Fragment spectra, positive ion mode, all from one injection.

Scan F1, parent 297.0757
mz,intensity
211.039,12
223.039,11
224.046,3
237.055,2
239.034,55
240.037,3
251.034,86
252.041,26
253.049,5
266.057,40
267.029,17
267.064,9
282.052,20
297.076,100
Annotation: The ion is C17H13O5+. CE 27.5.
Peak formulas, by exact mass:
- m/z 211.039 C13H7O3+ (C4H6O2 lost)
- m/z 252.041 C15H8O4+•
- m/z 266.057 C16H10O4+•
- m/z 282.052 C16H10O5+•
- m/z 297.076 precursor

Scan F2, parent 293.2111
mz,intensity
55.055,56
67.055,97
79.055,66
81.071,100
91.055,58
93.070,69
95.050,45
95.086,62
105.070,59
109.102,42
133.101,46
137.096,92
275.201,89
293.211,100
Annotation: The ion is C18H29O3+. CE 27.5.
Peak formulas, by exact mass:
- m/z 55.055 C4H7+
- m/z 67.055 C5H7+
- m/z 79.055 C6H7+
- m/z 81.071 C6H9+
- m/z 91.055 C7H7+
- m/z 93.070 C7H9+
- m/z 95.050 C6H7O+
- m/z 95.086 C7H11+
- m/z 105.070 C8H9+
- m/z 109.102 C8H13+
- m/z 133.101 C10H13+
- m/z 137.096 C9H13O+
- m/z 275.201 C18H27O2+ (H2O lost)
- m/z 293.211 precursor

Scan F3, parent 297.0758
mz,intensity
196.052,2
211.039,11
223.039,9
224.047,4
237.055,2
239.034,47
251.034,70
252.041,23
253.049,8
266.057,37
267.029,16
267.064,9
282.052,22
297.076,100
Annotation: The ion is C17H13O5+. CE 27.5.
Peak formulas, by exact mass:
- m/z 211.039 C13H7O3+ (C4H6O2 lost)
- m/z 252.041 C15H8O4+•
- m/z 253.049 C15H9O4+ (C2H4O lost)
- m/z 266.057 C16H10O4+•
- m/z 282.052 C16H10O5+•
- m/z 297.076 precursor

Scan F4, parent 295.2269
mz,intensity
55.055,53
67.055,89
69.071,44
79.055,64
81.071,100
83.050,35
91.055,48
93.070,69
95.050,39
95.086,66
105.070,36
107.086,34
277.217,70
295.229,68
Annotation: The ion is C18H31O3+. CE 27.5.
Peak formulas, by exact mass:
- m/z 55.055 C4H7+
- m/z 67.055 C5H7+
- m/z 69.071 C5H9+
- m/z 79.055 C6H7+
- m/z 81.071 C6H9+
- m/z 83.050 C5H7O+
- m/z 91.055 C7H7+
- m/z 93.070 C7H9+
- m/z 95.050 C6H7O+
- m/z 95.086 C7H11+
- m/z 105.070 C8H9+
- m/z 107.086 C8H11+
- m/z 277.217 C18H29O2+ (H2O lost)
- m/z 295.229 precursor

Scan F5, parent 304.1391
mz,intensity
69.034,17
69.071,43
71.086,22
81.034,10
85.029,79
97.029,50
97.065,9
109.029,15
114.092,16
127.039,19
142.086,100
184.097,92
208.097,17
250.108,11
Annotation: The ion is C13H22NO7+. CE 27.5.
Peak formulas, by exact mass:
- m/z 69.034 C4H5O+
- m/z 69.071 C5H9+
- m/z 71.086 C5H11+
- m/z 81.034 C5H5O+
- m/z 85.029 C4H5O2+
- m/z 97.029 C5H5O2+
- m/z 97.065 C6H9O+
- m/z 109.029 C6H5O2+
- m/z 114.092 C6H12NO+
- m/z 127.039 C6H7O3+
- m/z 142.086 C7H12NO2+
- m/z 184.097 C9H14NO3+
- m/z 208.097 C11H14NO3+ (C2H8O4 lost)
- m/z 250.108 C13H16NO4+ (3 H2O lost)

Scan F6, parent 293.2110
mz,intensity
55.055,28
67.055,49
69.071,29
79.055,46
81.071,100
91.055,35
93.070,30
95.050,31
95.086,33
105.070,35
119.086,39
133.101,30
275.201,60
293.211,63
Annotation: The ion is C18H29O3+. CE 27.5.
Peak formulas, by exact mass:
- m/z 55.055 C4H7+
- m/z 67.055 C5H7+
- m/z 69.071 C5H9+
- m/z 79.055 C6H7+
- m/z 81.071 C6H9+
- m/z 91.055 C7H7+
- m/z 93.070 C7H9+
- m/z 95.050 C6H7O+
- m/z 95.086 C7H11+
- m/z 105.070 C8H9+
- m/z 119.086 C9H11+
- m/z 133.101 C10H13+
- m/z 275.201 C18H27O2+ (H2O lost)
- m/z 293.211 precursor

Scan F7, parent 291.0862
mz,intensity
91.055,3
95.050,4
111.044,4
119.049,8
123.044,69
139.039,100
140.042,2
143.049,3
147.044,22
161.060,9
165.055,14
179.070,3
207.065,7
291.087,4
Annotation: Neutral formula C15H14O6 ([M+H]+); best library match epicatechin, SMILES Oc1cc(O)c2c(c1)OC(c1ccc(O)c(O)c1)C(O)C2. Alternative with the same formula: 3`,4,4`,5,7-Pentahydroxyflavan (Oc1cc(O)c2c(c1)OC(c1ccc(O)c(O)c1)CC2O). CE 27.5.
Peak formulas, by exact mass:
- m/z 91.055 C7H7+
- m/z 95.050 C6H7O+
- m/z 111.044 C6H7O2+
- m/z 119.049 C8H7O+
- m/z 123.044 C7H7O2+
- m/z 139.039 C7H7O3+
- m/z 143.049 C10H7O+
- m/z 147.044 C9H7O2+
- m/z 161.060 C10H9O2+
- m/z 165.055 C9H9O3+
- m/z 179.070 C10H11O3+
- m/z 207.065 C11H11O4+ (C4H4O2 lost)
- m/z 291.087 precursor

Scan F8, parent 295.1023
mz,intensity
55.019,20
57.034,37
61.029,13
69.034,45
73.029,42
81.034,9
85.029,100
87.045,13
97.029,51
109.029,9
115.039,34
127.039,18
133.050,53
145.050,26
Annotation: The ion is C11H19O9+. CE 27.5.
Peak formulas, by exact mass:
- m/z 55.019 C3H3O+
- m/z 57.034 C3H5O+
- m/z 61.029 C2H5O2+
- m/z 69.034 C4H5O+
- m/z 73.029 C3H5O2+
- m/z 81.034 C5H5O+
- m/z 85.029 C4H5O2+
- m/z 87.045 C4H7O2+
- m/z 97.029 C5H5O2+
- m/z 109.029 C6H5O2+
- m/z 115.039 C5H7O3+
- m/z 127.039 C6H7O3+
- m/z 133.050 C5H9O4+
- m/z 145.050 C6H9O4+

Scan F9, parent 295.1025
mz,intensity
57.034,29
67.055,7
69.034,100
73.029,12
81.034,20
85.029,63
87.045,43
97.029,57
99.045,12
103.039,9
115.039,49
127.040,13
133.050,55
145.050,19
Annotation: The ion is C11H19O9+. CE 27.5.
Peak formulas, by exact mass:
- m/z 57.034 C3H5O+
- m/z 67.055 C5H7+
- m/z 69.034 C4H5O+
- m/z 73.029 C3H5O2+
- m/z 81.034 C5H5O+
- m/z 85.029 C4H5O2+
- m/z 87.045 C4H7O2+
- m/z 97.029 C5H5O2+
- m/z 99.045 C5H7O2+
- m/z 103.039 C4H7O3+
- m/z 115.039 C5H7O3+
- m/z 127.040 C6H7O3+
- m/z 133.050 C5H9O4+
- m/z 145.050 C6H9O4+

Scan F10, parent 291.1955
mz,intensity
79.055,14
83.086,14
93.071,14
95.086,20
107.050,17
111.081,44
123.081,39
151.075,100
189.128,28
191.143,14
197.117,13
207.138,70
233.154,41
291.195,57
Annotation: The ion is C18H27O3+. CE 27.5.
Peak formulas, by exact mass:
- m/z 79.055 C6H7+
- m/z 83.086 C6H11+
- m/z 93.071 C7H9+
- m/z 95.086 C7H11+
- m/z 107.050 C7H7O+
- m/z 111.081 C7H11O+
- m/z 123.081 C8H11O+
- m/z 151.075 C9H11O2+
- m/z 189.128 C13H17O+
- m/z 191.143 C13H19O+
- m/z 197.117 C11H17O3+ (C7H10 lost)
- m/z 207.138 C13H19O2+ (C5H8O lost)
- m/z 233.154 C15H21O2+ (C3H6O lost)
- m/z 291.195 precursor

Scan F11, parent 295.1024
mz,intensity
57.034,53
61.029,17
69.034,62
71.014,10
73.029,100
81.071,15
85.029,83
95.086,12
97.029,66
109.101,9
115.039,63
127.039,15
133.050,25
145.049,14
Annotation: The ion is C11H19O9+. CE 27.5.
Ranked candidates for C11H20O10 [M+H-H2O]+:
- Vicianose, OC1COC(OCC2OC(O)C(O)C(O)C2O)C(O)C1O: 0.15
- O=CC(O)C(O)C(O)COC1OC(CO)C(O)C(O)C1O: 0.03
- none of these: 0.82
Peak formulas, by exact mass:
- m/z 57.034 C3H5O+
- m/z 61.029 C2H5O2+
- m/z 69.034 C4H5O+
- m/z 71.014 C3H3O2+
- m/z 73.029 C3H5O2+
- m/z 81.071 C6H9+
- m/z 85.029 C4H5O2+
- m/z 95.086 C7H11+
- m/z 97.029 C5H5O2+
- m/z 109.101 C8H13+
- m/z 115.039 C5H7O3+
- m/z 127.039 C6H7O3+
- m/z 133.050 C5H9O4+
- m/z 145.049 C6H9O4+

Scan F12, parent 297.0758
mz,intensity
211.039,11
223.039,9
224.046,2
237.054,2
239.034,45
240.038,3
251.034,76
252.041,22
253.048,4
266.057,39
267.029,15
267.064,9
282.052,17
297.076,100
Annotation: The ion is C17H13O5+. CE 27.5.
Peak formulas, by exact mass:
- m/z 211.039 C13H7O3+ (C4H6O2 lost)
- m/z 252.041 C15H8O4+•
- m/z 266.057 C16H10O4+•
- m/z 282.052 C16H10O5+•
- m/z 297.076 precursor

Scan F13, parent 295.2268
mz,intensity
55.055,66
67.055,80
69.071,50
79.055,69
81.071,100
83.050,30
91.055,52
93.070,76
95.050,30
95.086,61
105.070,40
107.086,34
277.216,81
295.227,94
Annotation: The ion is C18H31O3+. CE 27.5.
Peak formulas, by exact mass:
- m/z 55.055 C4H7+
- m/z 67.055 C5H7+
- m/z 69.071 C5H9+
- m/z 79.055 C6H7+
- m/z 81.071 C6H9+
- m/z 83.050 C5H7O+
- m/z 91.055 C7H7+
- m/z 93.070 C7H9+
- m/z 95.050 C6H7O+
- m/z 95.086 C7H11+
- m/z 105.070 C8H9+
- m/z 107.086 C8H11+
- m/z 277.216 C18H29O2+ (H2O lost)
- m/z 295.227 precursor

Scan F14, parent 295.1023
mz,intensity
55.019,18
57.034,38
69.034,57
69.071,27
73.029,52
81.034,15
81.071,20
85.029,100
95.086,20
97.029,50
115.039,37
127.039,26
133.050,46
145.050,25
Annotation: The ion is C11H19O9+. CE 27.5.
Peak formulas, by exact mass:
- m/z 55.019 C3H3O+
- m/z 57.034 C3H5O+
- m/z 69.034 C4H5O+
- m/z 69.071 C5H9+
- m/z 73.029 C3H5O2+
- m/z 81.034 C5H5O+
- m/z 81.071 C6H9+
- m/z 85.029 C4H5O2+
- m/z 95.086 C7H11+
- m/z 97.029 C5H5O2+
- m/z 115.039 C5H7O3+
- m/z 127.039 C6H7O3+
- m/z 133.050 C5H9O4+
- m/z 145.050 C6H9O4+

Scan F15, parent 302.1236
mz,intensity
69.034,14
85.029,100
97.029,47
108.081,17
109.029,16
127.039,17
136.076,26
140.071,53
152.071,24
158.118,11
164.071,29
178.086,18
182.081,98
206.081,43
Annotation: Likely formula C13H19NO7 ([M+H]+, ion C13H20NO7+). CE 27.5.
Ranked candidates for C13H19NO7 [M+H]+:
- CCC1=C(C)C(=O)N(C2OC(CO)C(O)C(O)C2O)C1=O: 0.35
- none of these: 0.65
Peak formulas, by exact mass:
- m/z 69.034 C4H5O+
- m/z 85.029 C4H5O2+
- m/z 97.029 C5H5O2+
- m/z 108.081 C7H10N+
- m/z 109.029 C6H5O2+
- m/z 127.039 C6H7O3+
- m/z 136.076 C8H10NO+
- m/z 140.071 C7H10NO2+
- m/z 152.071 C8H10NO2+
- m/z 158.118 C8H16NO2+
- m/z 164.071 C9H10NO2+
- m/z 178.086 C10H12NO2+
- m/z 182.081 C9H12NO3+
- m/z 206.081 C11H12NO3+ (C2H8O4 lost)

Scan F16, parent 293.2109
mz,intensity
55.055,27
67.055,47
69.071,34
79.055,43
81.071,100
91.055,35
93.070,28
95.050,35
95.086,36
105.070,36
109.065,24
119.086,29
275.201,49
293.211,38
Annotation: The ion is C18H29O3+. Class: Fatty Acyls. CE 27.5.
Peak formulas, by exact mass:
- m/z 55.055 C4H7+
- m/z 67.055 C5H7+
- m/z 69.071 C5H9+
- m/z 79.055 C6H7+
- m/z 81.071 C6H9+
- m/z 91.055 C7H7+
- m/z 93.070 C7H9+
- m/z 95.050 C6H7O+
- m/z 95.086 C7H11+
- m/z 105.070 C8H9+
- m/z 109.065 C7H9O+
- m/z 119.086 C9H11+
- m/z 275.201 C18H27O2+ (H2O lost)
- m/z 293.211 precursor

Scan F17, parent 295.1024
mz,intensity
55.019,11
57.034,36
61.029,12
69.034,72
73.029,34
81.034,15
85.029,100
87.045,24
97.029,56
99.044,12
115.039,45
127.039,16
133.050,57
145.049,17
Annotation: The ion is C11H19O9+. CE 27.5.
Peak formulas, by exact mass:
- m/z 55.019 C3H3O+
- m/z 57.034 C3H5O+
- m/z 61.029 C2H5O2+
- m/z 69.034 C4H5O+
- m/z 73.029 C3H5O2+
- m/z 81.034 C5H5O+
- m/z 85.029 C4H5O2+
- m/z 87.045 C4H7O2+
- m/z 97.029 C5H5O2+
- m/z 99.044 C5H7O2+
- m/z 115.039 C5H7O3+
- m/z 127.039 C6H7O3+
- m/z 133.050 C5H9O4+
- m/z 145.049 C6H9O4+

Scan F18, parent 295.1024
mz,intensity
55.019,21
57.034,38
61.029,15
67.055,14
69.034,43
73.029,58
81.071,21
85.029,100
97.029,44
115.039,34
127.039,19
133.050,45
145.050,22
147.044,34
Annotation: The ion is C11H19O9+. CE 27.5.
Peak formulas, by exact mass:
- m/z 55.019 C3H3O+
- m/z 57.034 C3H5O+
- m/z 61.029 C2H5O2+
- m/z 67.055 C5H7+
- m/z 69.034 C4H5O+
- m/z 73.029 C3H5O2+
- m/z 81.071 C6H9+
- m/z 85.029 C4H5O2+
- m/z 97.029 C5H5O2+
- m/z 115.039 C5H7O3+
- m/z 127.039 C6H7O3+
- m/z 133.050 C5H9O4+
- m/z 145.050 C6H9O4+
- m/z 147.044 C9H7O2+

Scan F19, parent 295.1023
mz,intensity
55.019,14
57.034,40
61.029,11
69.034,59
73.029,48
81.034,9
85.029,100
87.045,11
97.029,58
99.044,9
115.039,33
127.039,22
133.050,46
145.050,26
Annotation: The ion is C11H19O9+. CE 27.5.
Peak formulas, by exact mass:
- m/z 55.019 C3H3O+
- m/z 57.034 C3H5O+
- m/z 61.029 C2H5O2+
- m/z 69.034 C4H5O+
- m/z 73.029 C3H5O2+
- m/z 81.034 C5H5O+
- m/z 85.029 C4H5O2+
- m/z 87.045 C4H7O2+
- m/z 97.029 C5H5O2+
- m/z 99.044 C5H7O2+
- m/z 115.039 C5H7O3+
- m/z 127.039 C6H7O3+
- m/z 133.050 C5H9O4+
- m/z 145.050 C6H9O4+

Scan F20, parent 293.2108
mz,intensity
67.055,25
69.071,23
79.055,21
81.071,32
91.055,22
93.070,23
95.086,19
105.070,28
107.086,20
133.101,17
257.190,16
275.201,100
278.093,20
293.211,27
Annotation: The ion is C18H29O3+. CE 27.5.
Peak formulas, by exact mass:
- m/z 67.055 C5H7+
- m/z 69.071 C5H9+
- m/z 79.055 C6H7+
- m/z 81.071 C6H9+
- m/z 91.055 C7H7+
- m/z 93.070 C7H9+
- m/z 95.086 C7H11+
- m/z 105.070 C8H9+
- m/z 107.086 C8H11+
- m/z 133.101 C10H13+
- m/z 257.190 C18H25O+ (2 H2O lost)
- m/z 275.201 C18H27O2+ (H2O lost)
- m/z 293.211 precursor

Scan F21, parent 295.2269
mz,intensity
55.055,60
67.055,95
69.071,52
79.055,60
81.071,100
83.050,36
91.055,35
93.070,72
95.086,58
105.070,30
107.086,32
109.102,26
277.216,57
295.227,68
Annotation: The ion is C18H31O3+. CE 27.5.
Peak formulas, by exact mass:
- m/z 55.055 C4H7+
- m/z 67.055 C5H7+
- m/z 69.071 C5H9+
- m/z 79.055 C6H7+
- m/z 81.071 C6H9+
- m/z 83.050 C5H7O+
- m/z 91.055 C7H7+
- m/z 93.070 C7H9+
- m/z 95.086 C7H11+
- m/z 105.070 C8H9+
- m/z 107.086 C8H11+
- m/z 109.102 C8H13+
- m/z 277.216 C18H29O2+ (H2O lost)
- m/z 295.227 precursor

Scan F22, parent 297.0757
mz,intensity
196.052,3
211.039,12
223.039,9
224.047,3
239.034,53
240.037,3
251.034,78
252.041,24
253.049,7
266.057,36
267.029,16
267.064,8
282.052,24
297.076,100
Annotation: The ion is C17H13O5+. CE 27.5.
Peak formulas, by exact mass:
- m/z 211.039 C13H7O3+ (C4H6O2 lost)
- m/z 252.041 C15H8O4+•
- m/z 253.049 C15H9O4+ (C2H4O lost)
- m/z 266.057 C16H10O4+•
- m/z 282.052 C16H10O5+•
- m/z 297.076 precursor

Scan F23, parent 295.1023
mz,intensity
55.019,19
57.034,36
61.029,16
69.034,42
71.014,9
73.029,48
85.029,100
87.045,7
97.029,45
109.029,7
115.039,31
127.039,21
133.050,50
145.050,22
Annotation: The ion is C11H19O9+. CE 27.5.
Ranked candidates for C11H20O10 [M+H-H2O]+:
- Vicianose, OC1COC(OCC2OC(O)C(O)C(O)C2O)C(O)C1O: 0.15
- O=CC(O)C(O)C(O)COC1OC(CO)C(O)C(O)C1O: 0.03
- none of these: 0.82
Peak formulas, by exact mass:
- m/z 55.019 C3H3O+
- m/z 57.034 C3H5O+
- m/z 61.029 C2H5O2+
- m/z 69.034 C4H5O+
- m/z 71.014 C3H3O2+
- m/z 73.029 C3H5O2+
- m/z 85.029 C4H5O2+
- m/z 87.045 C4H7O2+
- m/z 97.029 C5H5O2+
- m/z 109.029 C6H5O2+
- m/z 115.039 C5H7O3+
- m/z 127.039 C6H7O3+
- m/z 133.050 C5H9O4+
- m/z 145.050 C6H9O4+

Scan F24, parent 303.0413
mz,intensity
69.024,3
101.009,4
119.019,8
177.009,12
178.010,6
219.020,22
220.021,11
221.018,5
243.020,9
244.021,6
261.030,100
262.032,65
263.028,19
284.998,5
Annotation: No confident match or formula. CE 27.5.

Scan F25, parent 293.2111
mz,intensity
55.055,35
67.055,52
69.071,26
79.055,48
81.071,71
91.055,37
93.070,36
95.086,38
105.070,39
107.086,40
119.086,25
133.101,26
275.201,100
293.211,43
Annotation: The ion is C18H29O3+. CE 27.5.
Peak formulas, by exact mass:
- m/z 55.055 C4H7+
- m/z 67.055 C5H7+
- m/z 69.071 C5H9+
- m/z 79.055 C6H7+
- m/z 81.071 C6H9+
- m/z 91.055 C7H7+
- m/z 93.070 C7H9+
- m/z 95.086 C7H11+
- m/z 105.070 C8H9+
- m/z 107.086 C8H11+
- m/z 119.086 C9H11+
- m/z 133.101 C10H13+
- m/z 275.201 C18H27O2+ (H2O lost)
- m/z 293.211 precursor

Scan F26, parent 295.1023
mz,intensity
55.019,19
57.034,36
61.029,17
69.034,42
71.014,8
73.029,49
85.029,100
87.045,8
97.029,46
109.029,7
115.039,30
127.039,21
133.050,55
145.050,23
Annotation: The ion is C11H19O9+. CE 27.5.
Ranked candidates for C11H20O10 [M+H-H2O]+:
- Vicianose, OC1COC(OCC2OC(O)C(O)C(O)C2O)C(O)C1O: 0.15
- O=CC(O)C(O)C(O)COC1OC(CO)C(O)C(O)C1O: 0.03
- none of these: 0.82
Peak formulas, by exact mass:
- m/z 55.019 C3H3O+
- m/z 57.034 C3H5O+
- m/z 61.029 C2H5O2+
- m/z 69.034 C4H5O+
- m/z 71.014 C3H3O2+
- m/z 73.029 C3H5O2+
- m/z 85.029 C4H5O2+
- m/z 87.045 C4H7O2+
- m/z 97.029 C5H5O2+
- m/z 109.029 C6H5O2+
- m/z 115.039 C5H7O3+
- m/z 127.039 C6H7O3+
- m/z 133.050 C5H9O4+
- m/z 145.050 C6H9O4+

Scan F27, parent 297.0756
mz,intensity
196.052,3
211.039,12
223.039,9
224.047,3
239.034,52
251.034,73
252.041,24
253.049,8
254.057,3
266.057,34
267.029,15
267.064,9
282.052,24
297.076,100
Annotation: The ion is C17H13O5+. CE 27.5.
Peak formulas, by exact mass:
- m/z 211.039 C13H7O3+ (C4H6O2 lost)
- m/z 252.041 C15H8O4+•
- m/z 253.049 C15H9O4+ (C2H4O lost)
- m/z 266.057 C16H10O4+•
- m/z 282.052 C16H10O5+•
- m/z 297.076 precursor

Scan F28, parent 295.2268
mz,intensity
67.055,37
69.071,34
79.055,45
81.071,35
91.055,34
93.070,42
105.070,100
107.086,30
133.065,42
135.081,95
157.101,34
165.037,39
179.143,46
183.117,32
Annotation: The ion is C18H31O3+. CE 27.5.
Peak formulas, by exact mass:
- m/z 67.055 C5H7+
- m/z 69.071 C5H9+
- m/z 79.055 C6H7+
- m/z 81.071 C6H9+
- m/z 91.055 C7H7+
- m/z 93.070 C7H9+
- m/z 105.070 C8H9+
- m/z 107.086 C8H11+
- m/z 133.065 C9H9O+
- m/z 135.081 C9H11O+
- m/z 157.101 C12H13+
- m/z 179.143 C12H19O+

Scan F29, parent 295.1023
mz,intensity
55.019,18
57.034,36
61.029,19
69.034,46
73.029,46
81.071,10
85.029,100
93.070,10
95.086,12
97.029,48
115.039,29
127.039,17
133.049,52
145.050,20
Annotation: The ion is C11H19O9+. CE 27.5.
Peak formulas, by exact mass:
- m/z 55.019 C3H3O+
- m/z 57.034 C3H5O+
- m/z 61.029 C2H5O2+
- m/z 69.034 C4H5O+
- m/z 73.029 C3H5O2+
- m/z 81.071 C6H9+
- m/z 85.029 C4H5O2+
- m/z 93.070 C7H9+
- m/z 95.086 C7H11+
- m/z 97.029 C5H5O2+
- m/z 115.039 C5H7O3+
- m/z 127.039 C6H7O3+
- m/z 133.049 C5H9O4+
- m/z 145.050 C6H9O4+

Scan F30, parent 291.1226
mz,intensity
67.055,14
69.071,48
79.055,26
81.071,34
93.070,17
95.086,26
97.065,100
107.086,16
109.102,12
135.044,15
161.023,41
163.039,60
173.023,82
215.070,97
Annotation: The ion is C16H19O5+. CE 27.5.
Peak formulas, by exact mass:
- m/z 67.055 C5H7+
- m/z 69.071 C5H9+
- m/z 79.055 C6H7+
- m/z 81.071 C6H9+
- m/z 93.070 C7H9+
- m/z 95.086 C7H11+
- m/z 97.065 C6H9O+
- m/z 107.086 C8H11+
- m/z 109.102 C8H13+
- m/z 135.044 C8H7O2+
- m/z 161.023 C9H5O3+
- m/z 163.039 C9H7O3+
- m/z 215.070 C13H11O3+ (C3H8O2 lost)

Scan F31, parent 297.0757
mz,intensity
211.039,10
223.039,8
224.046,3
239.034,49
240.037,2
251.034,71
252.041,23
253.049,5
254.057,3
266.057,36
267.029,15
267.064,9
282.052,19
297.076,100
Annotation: The ion is C17H13O5+. CE 27.5.
Peak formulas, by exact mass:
- m/z 211.039 C13H7O3+ (C4H6O2 lost)
- m/z 252.041 C15H8O4+•
- m/z 253.049 C15H9O4+ (C2H4O lost)
- m/z 266.057 C16H10O4+•
- m/z 282.052 C16H10O5+•
- m/z 297.076 precursor

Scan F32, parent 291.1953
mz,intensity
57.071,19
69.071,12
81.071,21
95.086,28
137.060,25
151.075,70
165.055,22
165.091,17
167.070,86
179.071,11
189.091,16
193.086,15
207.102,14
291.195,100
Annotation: The ion is C18H27O3+. CE 27.5.
Peak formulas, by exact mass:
- m/z 57.071 C4H9+
- m/z 69.071 C5H9+
- m/z 81.071 C6H9+
- m/z 95.086 C7H11+
- m/z 137.060 C8H9O2+
- m/z 151.075 C9H11O2+
- m/z 165.055 C9H9O3+
- m/z 165.091 C10H13O2+
- m/z 167.070 C9H11O3+
- m/z 179.071 C10H11O3+
- m/z 189.091 C12H13O2+
- m/z 193.086 C11H13O3+ (C7H14 lost)
- m/z 207.102 C12H15O3+ (C6H12 lost)
- m/z 291.195 precursor

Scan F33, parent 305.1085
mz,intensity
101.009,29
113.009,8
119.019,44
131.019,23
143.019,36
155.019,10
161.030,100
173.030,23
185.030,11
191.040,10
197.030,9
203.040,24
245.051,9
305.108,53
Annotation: No confident match or formula. CE 27.5.

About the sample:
Study organism: Schisandra chinensis
MS platform: Q Exactive
Project: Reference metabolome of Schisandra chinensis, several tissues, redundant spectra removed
